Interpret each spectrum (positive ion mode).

{"id": "S1", "selected_ion_mz": 433.2215, "charge": "1+", "mz": [433.2233, 397.2006, 355.1904, 337.1799, 281.1539, 159.1171, 135.0804, 123.0806, 119.0856, 109.0650], "intensity": [100, 15, 17, 14, 15, 14, 14, 16, 14, 14], "label": ["precursor", "C24H29O5+", "C22H27O4+", "C22H25O3+", "C19H21O2+", "C12H15+", "C9H11O+", "C8H11O+", "C9H11+", "C7H9O+"]}
ID: The ion is C24H33O7+. Estimated probability 0.99. Eluted at 564 s.

{"id": "S2", "selected_ion_mz": 242.2113, "charge": "1+", "mz": [242.2114, 225.1851, 210.1852, 175.1480, 133.1010, 109.1012, 95.0855, 93.0699, 83.0856, 81.0700], "intensity": [100, 8, 27, 13, 11, 17, 23, 9, 9, 14], "label": ["precursor", "C14H25O2+", "C13H24NO+", "C13H19+", "C10H13+", "C8H13+", "C7H11+", "C7H9+", "C6H11+", "C6H9+"]}
ID: The ion is C14H28NO2+. Estimated probability 1.00. Eluted at 565 s.

{"id": "S3", "selected_ion_mz": 391.2114, "charge": "1+", "mz": [391.2118, 373.1996, 359.1857, 341.1744, 313.1797, 299.1647, 295.1692, 281.1537, 167.0340, 149.0233], "intensity": [13, 4, 5, 6, 5, 4, 4, 4, 11, 100], "label": ["precursor", "C22H29O5+", "C21H27O5+", "C21H25O4+", "C20H25O3+", "C19H23O3+", "C20H23O2+", "C19H21O2+", "C8H7O4+", "C8H5O3+"]}
ID: The ion is C22H31O6+. Estimated probability 1.00. Eluted at 566 s.

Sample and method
Source given for the study: environmental samples
Mass spectrometer: Q Exactive
This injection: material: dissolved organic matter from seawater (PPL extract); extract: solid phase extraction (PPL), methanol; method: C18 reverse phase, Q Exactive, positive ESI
Title: Lab ETNP 2017 and 2018
Keywords: DOM, marine metabolomes
MassIVE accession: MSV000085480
